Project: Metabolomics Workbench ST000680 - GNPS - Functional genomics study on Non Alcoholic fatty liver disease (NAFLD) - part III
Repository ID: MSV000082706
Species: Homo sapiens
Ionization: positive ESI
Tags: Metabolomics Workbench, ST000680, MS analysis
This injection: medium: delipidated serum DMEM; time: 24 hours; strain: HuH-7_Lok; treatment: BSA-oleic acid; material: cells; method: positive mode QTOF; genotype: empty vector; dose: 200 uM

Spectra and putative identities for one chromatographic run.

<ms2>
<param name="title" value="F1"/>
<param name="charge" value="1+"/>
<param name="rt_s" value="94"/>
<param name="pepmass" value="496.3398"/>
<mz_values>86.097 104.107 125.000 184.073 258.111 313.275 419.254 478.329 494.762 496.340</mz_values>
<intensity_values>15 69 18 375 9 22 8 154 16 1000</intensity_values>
<ion>"" "C5H14NO+" "C2H6O4P+" "C5H15NO4P+" "" "C19H37O3+" "" "C24H49NO6P+" "" "C24H51NO7P+ precursor"</ion>
</ms2>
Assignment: Lipid: LPC 16:0 (C24H50NO7P, [M+H]+). The spectrum gives chain length, not branching or attachment site.

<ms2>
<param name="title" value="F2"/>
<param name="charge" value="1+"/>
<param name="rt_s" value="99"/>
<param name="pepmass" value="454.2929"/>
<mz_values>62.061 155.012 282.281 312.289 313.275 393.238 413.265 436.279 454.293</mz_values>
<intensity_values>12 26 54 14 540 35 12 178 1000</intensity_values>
<ion>"" "" "C18H36NO+" "" "C19H37O3+" "C19H38O6P+" "" "C21H43NO6P+" "C21H45NO7P+ precursor"</ion>
</ms2>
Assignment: LPE 16:0, C21H44NO7P, [M+H]+; lysophosphatidylethanolamine by its class-specific fragments. The spectrum gives chain length, not branching or attachment site.

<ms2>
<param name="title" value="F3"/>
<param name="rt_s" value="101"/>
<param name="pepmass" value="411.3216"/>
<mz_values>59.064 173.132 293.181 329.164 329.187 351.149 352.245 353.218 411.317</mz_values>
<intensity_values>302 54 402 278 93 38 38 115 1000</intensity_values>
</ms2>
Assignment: Not annotated.

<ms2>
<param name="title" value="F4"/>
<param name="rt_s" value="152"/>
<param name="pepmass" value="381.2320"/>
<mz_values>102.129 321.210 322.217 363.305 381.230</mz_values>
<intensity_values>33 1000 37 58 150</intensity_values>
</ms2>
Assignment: Unknown.

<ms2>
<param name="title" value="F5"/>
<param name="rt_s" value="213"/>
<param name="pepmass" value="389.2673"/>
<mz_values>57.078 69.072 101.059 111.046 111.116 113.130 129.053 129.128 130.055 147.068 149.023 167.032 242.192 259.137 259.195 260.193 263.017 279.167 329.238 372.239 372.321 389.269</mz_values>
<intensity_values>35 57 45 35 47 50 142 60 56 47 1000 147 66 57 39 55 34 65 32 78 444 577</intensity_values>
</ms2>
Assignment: Unknown.

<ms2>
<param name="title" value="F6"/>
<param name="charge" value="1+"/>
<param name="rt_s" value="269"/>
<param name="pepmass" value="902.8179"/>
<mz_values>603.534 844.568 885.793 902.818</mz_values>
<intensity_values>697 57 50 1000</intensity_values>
<ion>"C39H71O4+" "" "C57H105O6+" "C57H108NO6+ precursor"</ion>
</ms2>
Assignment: Level 3: TG 54:3 | C57H104O6 | [M+NH4]+. Sum composition; the individual chains are not resolved.

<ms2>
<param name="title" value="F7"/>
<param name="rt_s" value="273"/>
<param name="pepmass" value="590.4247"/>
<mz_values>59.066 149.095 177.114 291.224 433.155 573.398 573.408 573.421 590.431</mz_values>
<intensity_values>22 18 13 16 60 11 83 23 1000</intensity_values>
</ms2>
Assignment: Unknown.

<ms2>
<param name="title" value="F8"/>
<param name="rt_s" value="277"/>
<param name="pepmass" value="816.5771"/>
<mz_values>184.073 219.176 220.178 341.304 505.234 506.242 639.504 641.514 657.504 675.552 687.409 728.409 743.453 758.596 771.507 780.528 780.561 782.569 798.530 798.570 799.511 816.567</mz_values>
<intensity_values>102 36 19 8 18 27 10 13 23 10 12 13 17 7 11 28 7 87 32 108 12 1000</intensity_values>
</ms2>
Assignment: Unassigned.

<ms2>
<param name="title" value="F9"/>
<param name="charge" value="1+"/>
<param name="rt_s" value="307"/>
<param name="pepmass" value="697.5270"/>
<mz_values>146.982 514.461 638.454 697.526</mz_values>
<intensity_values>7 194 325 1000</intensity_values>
<ion>"" "" "C34H66NNaO6P+" "C37H75N2NaO6P+ precursor"</ion>
</ms2>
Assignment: Lipid SM 32:1;O2 (C37H75N2O6P, [M+Na]+); chains and positions are not fixed.

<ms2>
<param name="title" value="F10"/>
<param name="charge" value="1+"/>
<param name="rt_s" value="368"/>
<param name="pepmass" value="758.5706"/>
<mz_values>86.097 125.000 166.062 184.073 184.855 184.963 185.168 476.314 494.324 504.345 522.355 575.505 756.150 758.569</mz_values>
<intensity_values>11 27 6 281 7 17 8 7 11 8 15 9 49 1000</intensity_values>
<ion>"" "C2H6O4P+" "" "C5H15NO4P+" "" "" "" "" "" "" "C26H53NO7P+" "" "" "C42H81NO8P+ precursor"</ion>
</ms2>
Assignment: Lipid: PC 34:2 (C42H80NO8P, [M+H]+). Sum composition; the individual chains are not resolved.

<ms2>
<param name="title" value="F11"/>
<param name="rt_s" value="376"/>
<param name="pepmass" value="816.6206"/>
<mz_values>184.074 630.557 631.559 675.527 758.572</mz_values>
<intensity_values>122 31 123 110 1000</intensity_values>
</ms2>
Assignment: No annotation.

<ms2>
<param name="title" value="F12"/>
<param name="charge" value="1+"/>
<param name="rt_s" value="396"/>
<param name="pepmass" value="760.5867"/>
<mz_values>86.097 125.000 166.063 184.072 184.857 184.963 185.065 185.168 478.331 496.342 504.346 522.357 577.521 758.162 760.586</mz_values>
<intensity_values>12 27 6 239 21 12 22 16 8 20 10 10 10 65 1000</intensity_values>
<ion>"C5H12N+" "C2H6O4P+" "" "C5H15NO4P+" "" "" "" "" "" "C24H51NO7P+" "C26H51NO6P+" "C26H53NO7P+" "C37H69O4+" "" "C42H83NO8P+ precursor"</ion>
</ms2>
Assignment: phosphatidylcholine; PC 34:1; C42H82NO8P; [M+H]+. Only the total of carbons and double bonds is known.

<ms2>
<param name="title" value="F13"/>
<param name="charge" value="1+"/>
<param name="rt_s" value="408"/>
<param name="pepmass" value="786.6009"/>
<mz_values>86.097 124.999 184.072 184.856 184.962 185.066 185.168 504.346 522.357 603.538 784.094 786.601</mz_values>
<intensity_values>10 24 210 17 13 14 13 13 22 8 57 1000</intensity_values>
<ion>"C5H12N+" "C2H6O4P+" "C5H15NO4P+" "" "" "" "" "C26H51NO6P+" "C26H53NO7P+" "" "" "C44H85NO8P+ precursor"</ion>
</ms2>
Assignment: [M+H]+ of PC 36:2, C44H84NO8P (rule-based lipid annotation). Sum composition; the individual chains are not resolved.

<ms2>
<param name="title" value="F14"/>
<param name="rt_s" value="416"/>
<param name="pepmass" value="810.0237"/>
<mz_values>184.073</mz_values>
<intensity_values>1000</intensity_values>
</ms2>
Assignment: Unassigned.

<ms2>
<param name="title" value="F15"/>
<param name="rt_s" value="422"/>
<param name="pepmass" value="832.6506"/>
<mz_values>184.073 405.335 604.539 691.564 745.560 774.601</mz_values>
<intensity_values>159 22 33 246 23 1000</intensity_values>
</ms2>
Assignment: Unknown.

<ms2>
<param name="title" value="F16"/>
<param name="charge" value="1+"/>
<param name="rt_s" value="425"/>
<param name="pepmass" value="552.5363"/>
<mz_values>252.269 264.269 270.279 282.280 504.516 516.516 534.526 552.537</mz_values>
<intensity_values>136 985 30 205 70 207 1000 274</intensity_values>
<ion>"C17H34N+" "C18H34N+" "" "C18H36NO+" "C34H66NO+" "C35H66NO+" "C35H68NO2+" "C35H70NO3+ precursor"</ion>
</ms2>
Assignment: Fragments are those of a ceramide. Mass fits Cer 18:1;O2/17:0, C35H69NO3, as [M+H]+. Double-bond positions are not determined.

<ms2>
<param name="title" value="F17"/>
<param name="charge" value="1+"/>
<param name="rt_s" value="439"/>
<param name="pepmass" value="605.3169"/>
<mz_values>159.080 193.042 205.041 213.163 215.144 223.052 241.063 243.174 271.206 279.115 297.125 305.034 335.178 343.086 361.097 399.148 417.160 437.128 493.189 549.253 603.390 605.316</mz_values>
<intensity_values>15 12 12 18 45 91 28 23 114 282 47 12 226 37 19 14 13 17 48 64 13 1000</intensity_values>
<ion>"C11H11O+" "" "" "C16H21+" "C15H19O+" "C11H12O3P+" "" "C17H23O+" "C19H27O+" "" "" "" "C19H28O3P+" "" "" "" "" "" "" "" "" "C33H51O6P2+ precursor"</ion>
</ms2>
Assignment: Tentative: Bis (2,4-di-tert-butylphenyl) pentaerythritol diphosphite (C33H50O6P2, [M+H]+), CC(C)(C)c1ccc(OP2OCC3(CO2)COP(Oc2ccc(C(C)(C)C)cc2C(C)(C)C)OC3)c(C(C)(C)C)c1, or a close isomer.

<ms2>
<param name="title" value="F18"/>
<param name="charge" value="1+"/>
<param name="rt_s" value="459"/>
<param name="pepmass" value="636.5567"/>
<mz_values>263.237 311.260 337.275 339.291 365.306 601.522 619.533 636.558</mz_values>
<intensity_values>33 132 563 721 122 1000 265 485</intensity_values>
<ion>"" "" "C21H37O3+" "C21H39O3+" "C23H41O3+" "C39H69O4+" "C39H71O5+" "C39H74NO5+ precursor"</ion>
</ms2>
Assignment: Lipid: DG 18:1_18:2 (C39H70O5, [M+NH4]+). Chain lengths come from the fragments; sn-positions and double-bond positions are open.

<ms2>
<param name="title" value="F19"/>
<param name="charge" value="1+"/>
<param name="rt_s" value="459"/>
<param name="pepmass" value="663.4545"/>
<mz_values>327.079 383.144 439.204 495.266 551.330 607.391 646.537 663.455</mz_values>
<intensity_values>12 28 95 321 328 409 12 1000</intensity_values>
<ion>"" "" "C26H32O4P+" "C30H40O4P+" "C34H48O4P+" "C38H56O4P+" "" "C42H64O4P+ precursor"</ion>
</ms2>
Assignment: Neutral formula C42H63O4P ([M+H]+); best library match Tris(2,4-di-tert-butylphenyl)phosphate, SMILES CC(C)(C)c1ccc(OP(=O)(Oc2ccc(C(C)(C)C)cc2C(C)(C)C)Oc2ccc(C(C)(C)C)cc2C(C)(C)C)c(C(C)(C)C)c1. (Organic acids and derivatives > Organic phosphoric acids and derivatives)

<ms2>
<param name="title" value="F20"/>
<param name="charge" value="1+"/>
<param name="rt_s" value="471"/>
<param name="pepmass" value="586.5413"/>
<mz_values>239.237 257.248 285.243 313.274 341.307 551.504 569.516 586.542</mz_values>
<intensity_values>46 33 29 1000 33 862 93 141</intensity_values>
<ion>"C16H31O+" "" "" "C19H37O3+" "" "C35H67O4+" "C35H69O5+" "C35H72NO5+ precursor"</ion>
</ms2>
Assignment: [M+NH4]+ of DG 16:0_16:0, C35H68O5 (rule-based lipid annotation). Branching and the place of the chain on the backbone are not determined.

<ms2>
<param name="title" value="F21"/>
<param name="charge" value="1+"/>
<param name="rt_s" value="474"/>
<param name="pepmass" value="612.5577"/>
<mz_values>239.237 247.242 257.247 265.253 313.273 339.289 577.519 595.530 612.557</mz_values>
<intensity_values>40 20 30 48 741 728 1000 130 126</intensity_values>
<ion>"" "" "" "C18H33O+" "C19H37O3+" "C21H39O3+" "C37H69O4+" "C37H71O5+" "C37H74NO5+ precursor"</ion>
</ms2>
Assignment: Fragments are those of a diacylglycerol. Mass fits DG 16:0_18:1, C37H70O5, as [M+NH4]+.

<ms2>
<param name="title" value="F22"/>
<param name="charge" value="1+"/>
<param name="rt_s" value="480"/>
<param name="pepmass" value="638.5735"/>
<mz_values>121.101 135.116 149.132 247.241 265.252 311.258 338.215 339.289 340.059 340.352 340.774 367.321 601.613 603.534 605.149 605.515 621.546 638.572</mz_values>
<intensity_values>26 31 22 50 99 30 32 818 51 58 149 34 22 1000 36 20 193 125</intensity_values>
<ion>"" "" "" "C18H31+" "C18H33O+" "" "" "C21H39O3+" "" "" "" "" "" "C39H71O4+" "" "" "C39H73O5+" "C39H76NO5+ precursor"</ion>
</ms2>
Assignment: Fragments are those of a diacylglycerol. Mass fits DG 18:1_18:1, C39H72O5, as [M+NH4]+.

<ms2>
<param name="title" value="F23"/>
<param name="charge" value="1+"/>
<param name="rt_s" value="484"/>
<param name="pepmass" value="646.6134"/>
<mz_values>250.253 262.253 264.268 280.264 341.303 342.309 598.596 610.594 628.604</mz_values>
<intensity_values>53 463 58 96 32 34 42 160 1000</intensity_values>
<ion>"C17H32N+" "C18H32N+" "C18H34N+" "C18H34NO+" "" "" "C41H76NO+" "C42H76NO+" "C42H78NO2+"</ion>
</ms2>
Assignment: Likely formula C42H79NO3 ([M+H]+, ion C42H80NO3+). Class: Sphingolipids.

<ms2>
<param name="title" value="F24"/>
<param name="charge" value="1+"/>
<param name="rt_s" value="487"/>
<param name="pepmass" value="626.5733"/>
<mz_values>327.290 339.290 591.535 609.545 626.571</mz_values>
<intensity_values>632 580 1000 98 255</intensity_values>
<ion>"C20H39O3+" "C21H39O3+" "C38H71O4+" "C38H73O5+" "C38H76NO5+ precursor"</ion>
</ms2>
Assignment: DG 17:0_18:1, C38H72O5, [M+NH4]+; diacylglycerol by its class-specific fragments. Double-bond positions are not determined.

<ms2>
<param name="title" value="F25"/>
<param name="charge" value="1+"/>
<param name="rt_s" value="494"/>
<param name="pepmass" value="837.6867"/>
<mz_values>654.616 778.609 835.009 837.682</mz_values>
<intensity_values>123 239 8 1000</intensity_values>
<ion>"" "C44H86NNaO6P+" "" "C47H95N2NaO6P+ precursor"</ion>
</ms2>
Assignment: Lipid SM 42:1;O2 (C47H95N2O6P, [M+Na]+); chains and positions are not fixed.
